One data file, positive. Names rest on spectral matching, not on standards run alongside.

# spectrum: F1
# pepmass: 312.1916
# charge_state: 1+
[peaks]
* 70.0647,"729" C4H8N+ pyrrolinium (proline/pyrrolidine immonium)
* 72.0804,"135" C4H10N+ valine immonium
* 98.0599,"76"
* 116.0705,"314" C5H10NO2+ (piece *N1CCCC1C(=O)O)
* 169.1333,"190" C9H17N2O+ (piece *C1CCCN1C(=O)C(N)C(C)C)
* 197.1284,"548" C10H17N2O2+ (piece *C(=O)C1CCCN1C(=O)C(N)C(C)C)
* 198.1319,"50"
* 213.1232,"1000" C10H17N2O3+ (piece *N1CCCC1C(=O)N1CCCC1C(=O)O)
* 214.1271,"114"
* 312.1916,"393" C15H26N3O4+ precursor
END
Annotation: C15H25N3O4, seen as [M+H]+. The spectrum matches Val-pro-pro, CC(C)C(N)C(=O)N1CCCC1C(=O)N1CCCC1C(=O)O (MSI level 2). Compound class: Organic Polymers / Polypeptides. RT 1.1 min.

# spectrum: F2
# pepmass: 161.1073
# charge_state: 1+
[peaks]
* 91.0541,"191" C7H7+ (loss of C3H6N2)
* 103.0543,"57" C8H7+ (loss of C2H6N2)
* 115.0543,"45" C9H7+ (loss of CH6N2)
* 117.0569,"107"
* 118.0647,"184"
* 128.0492,"47"
* 143.0733,"117" C10H9N+•
* 144.0805,"1000" C10H10N+ (loss of NH3)
* 145.0809,"153"
* 161.1072,"554" C10H13N2+ precursor
END
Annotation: Level 3: C10H12N2 | [M+H]+ | Tryptamine or isomer | NCCc1c[nH]c2ccccc12 Alternative with the same formula: Anatabine (C1=CCC(c2cccnc2)NC1). Belongs to Organoheterocyclic compounds / Indoles and derivatives. RT 1.1 min.

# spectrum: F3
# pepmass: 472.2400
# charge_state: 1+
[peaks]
* 70.0647,"431" C4H8N+
* 102.0550,"252" C4H8NO2+
* 180.1133,"359" C9H14N3O+
* 181.0977,"388" C9H13N2O2+
* 208.1081,"404" C10H14N3O2+
* 210.0796,"1000" C13H10N2O+•
* 229.1187,"328" C10H17N2O4+
* 263.1393,"316" C14H19N2O3+
* 454.2295,"467" C20H32N5O7+ (loss of H2O)
* 472.2407,"771" C20H34N5O8+ precursor
END
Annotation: Ion C20H34N5O8+, likely [M+H]+ of C20H33N5O8; structure open. RT 1.1 min.
Candidates for C20H33N5O8 [M+H]+, with the chance of each: 0.12 CC(C)C(NC(=O)C(CCC(=O)O)NC(=O)C1CCCN1C(=O)C(N)CCC(N)=O)C(=O)O (in silico) | 0.88 none of these

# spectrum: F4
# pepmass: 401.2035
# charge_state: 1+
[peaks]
* 70.0646,"134" C4H8N+
* 72.0805,"630" C4H10N+
* 116.0705,"754" C5H10NO2+
* 159.0767,"685" C6H11N2O3+
* 187.0714,"388" C7H11N2O4+
* 215.1384,"197" C10H19N2O3+ (loss of C7H10N2O4)
* 241.1180,"259" C11H17N2O4+ (loss of C6H12N2O3)
* 258.1446,"170" C11H20N3O4+ (loss of C6H9NO3)
* 286.1395,"1000" C12H20N3O5+ (loss of C5H9NO2)
* 287.1428,"136"
END
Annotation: Ion C17H29N4O7+, likely [M+H]+ of C17H28N4O7; structure open. RT 1.5 min.

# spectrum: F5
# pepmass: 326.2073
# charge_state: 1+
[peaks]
* 70.0648,"527" C4H8N+
* 86.0964,"164" C5H12N+
* 98.0600,"61" C5H8NO+
* 116.0705,"264" C5H10NO2+
* 183.1492,"192" C10H19N2O+ (loss of C6H9NO3)
* 211.1442,"535" C11H19N2O2+ (loss of C5H9NO2)
* 212.1475,"75"
* 213.1234,"1000" C10H17N2O3+ (loss of C6H11NO)
* 214.1265,"109"
* 326.2077,"424" C16H28N3O4+ precursor
END
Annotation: Ion formula C16H28N3O4+; adduct and structure open. Class: Polypeptides. RT 1.5 min.

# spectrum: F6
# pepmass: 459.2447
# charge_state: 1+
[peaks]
* 70.0648,"318" C4H8N+
* 86.0963,"108" C5H12N+
* 102.0547,"50" C4H8NO2+
* 197.1285,"146" C10H17N2O2+
* 215.1397,"100" C10H19N2O3+
* 217.1185,"1000" C9H17N2O4+
* 218.1214,"100"
* 261.1239,"306"
* 262.1272,"96"
* 459.2454,"68" C20H35N4O8+ precursor
END
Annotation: Ion C20H35N4O8+, likely [M+H]+ of C20H34N4O8; structure open. Class: Polypeptides. RT 1.6 min.
Candidates for C20H34N4O8 [M+H]+, with the chance of each: 0.09 CCC(C)C(NC(=O)C(N)CCC(=O)O)C(=O)N1CCCC1C(=O)NC(C(=O)O)C(C)O (in silico) | 0.06 CC(C)CC(NC(=O)C(N)CCC(=O)O)C(=O)N1CCCC1C(=O)NC(C(=O)O)C(C)O (in silico) | 0.85 none of these

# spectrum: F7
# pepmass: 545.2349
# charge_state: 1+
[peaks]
* 70.0650,"294" C4H8N+
* 125.0707,"388" C6H9N2O+
* 130.0651,"122" C9H8N+
* 147.0766,"105" C5H11N2O3+
* 159.0919,"464" C10H11N2+
* 170.0601,"96" C11H8NO+
* 256.1445,"153" C15H18N3O+
* 283.1057,"204"
* 284.1398,"163" C16H18N3O2+
* 545.2355,"1000" C25H33N6O8+ precursor
END
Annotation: Ion C25H33N6O8+, likely [M+H]+ of C25H32N6O8; structure open. Class: Polypeptides. RT 1.7 min.
Candidates for C25H32N6O8 [M+H]+, with the chance of each: 0.22 NC(=O)CCC(NC(=O)C(CC(=O)O)NC(=O)C(Cc1c[nH]c2ccccc12)NC(=O)C1CCCN1)C(=O)O (in silico) | 0.78 none of these

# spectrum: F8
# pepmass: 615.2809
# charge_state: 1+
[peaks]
* 70.0653,"491" C4H8N+
* 84.0812,"178" C5H10N+
* 129.1028,"499" C6H13N2O+
* 181.0981,"179" C9H13N2O2+
* 209.0933,"179"
* 222.1252,"232"
* 240.1358,"375"
* 247.1129,"1000" C13H17N3S+•
* 369.1796,"191" C13H29N4O6S+
* 615.2818,"296" C26H43N6O9S+ precursor
END
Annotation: Ion C26H43N6O9S+, likely [M+H]+ of C26H42N6O9S; structure open. Class: Polypeptides. RT 1.7 min.
Candidates for C26H42N6O9S [M+H]+, with the chance of each: 0.21 CSCCC(NC(=O)C1CCCN1C(=O)C(CCC(=O)O)NC(=O)C(CCCCN)NC(=O)C1CCC(=O)N1)C(=O)O (in silico) | 0.79 none of these

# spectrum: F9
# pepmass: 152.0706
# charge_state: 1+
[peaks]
* 70.0640,"32"
* 92.0489,"193" C6H6N+ (loss of C2H4O2)
* 93.0329,"124" C6H5O+ (loss of C2H5NO)
* 110.0597,"1000" C6H8NO+ (loss of C2H2O)
* 111.0629,"74"
* 117.0575,"91"
* 132.0805,"62"
* 152.0712,"83" C8H10NO2+ precursor
END
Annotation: Ion C8H10NO2+, likely [M+H]+ of C8H9NO2; structure open. RT 1.7 min.
Candidates for C8H9NO2 [M+H]+, with the chance of each: 0.43 Acetaminophen, CC(=O)Nc1ccc(O)cc1 | 0.18 2-Acetamidophenol, CC(=O)Nc1ccccc1O | 0.39 none of these

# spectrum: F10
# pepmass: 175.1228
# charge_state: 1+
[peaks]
* 91.0544,"129" C7H7+ (loss of C4H8N2)
* 115.0542,"124" C9H7+ (loss of C2H8N2)
* 117.0577,"393" C8H7N+•
* 130.0650,"184" C9H8N+ (loss of C2H7N)
* 132.0806,"147" C9H10N+ (loss of C2H5N)
* 143.0730,"624" C10H9N+•
* 158.0965,"1000" C11H12N+ (loss of NH3)
* 159.0987,"146"
* 173.1074,"355"
* 175.1233,"763" C11H15N2+ precursor
END
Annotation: Ion C11H15N2+, likely [M+H]+ of C11H14N2; structure open. Class: Indoles and derivatives. RT 2.0 min.
Candidates for C11H14N2 [M+H]+, with the chance of each: 0.29 CC(N)Cc1c[nH]c2ccccc12 | 0.03 1-(1-methylindol-2-yl)ethanamine, CC(N)c1cc2ccccc2n1C | 0.68 none of these

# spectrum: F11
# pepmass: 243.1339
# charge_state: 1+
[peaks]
* 70.0647,"492" C4H8N+ (loss of C7H11NO4)
* 84.0443,"584" C4H6NO+ (loss of C7H13NO3)
* 84.0807,"114" C5H10N+ (loss of C6H9NO4)
* 86.0963,"623" C5H12N+ (loss of C6H7NO4)
* 98.0603,"109" C5H8NO+ (loss of C6H11NO3)
* 103.0541,"156" C8H7+ (loss of C3H12N2O4)
* 120.0808,"1000" C8H10N+ (loss of C3H9NO4)
* 154.0743,"180" C7H10N2O2+•
* 197.1286,"557" C10H17N2O2+ (loss of CH2O2)
* 225.1234,"477" C11H17N2O3+ (loss of H2O)
END
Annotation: Ion formula C11H19N2O4+; adduct and structure open. Class: Carboxylic acids and derivatives. RT 2.5 min.

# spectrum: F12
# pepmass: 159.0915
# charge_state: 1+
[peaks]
* 91.0540,"87" C7H7+ (loss of C3H4N2)
* 115.0543,"52" C9H7+ (loss of CH4N2)
* 117.0572,"102" C8H7N+•
* 118.0634,"102"
* 143.0730,"69" C10H9N+•
* 159.0912,"1000" C10H11N2+ precursor
END
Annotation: Ion formula C10H11N2+; adduct and structure open. RT 2.8 min.

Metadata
Organism or sample type: Burkholderia thailandensis
Mass spectrometer: impact II
Study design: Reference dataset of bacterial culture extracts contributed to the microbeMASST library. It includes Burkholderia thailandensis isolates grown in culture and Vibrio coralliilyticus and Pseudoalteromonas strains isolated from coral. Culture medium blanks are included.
Material: bacterial culture extract
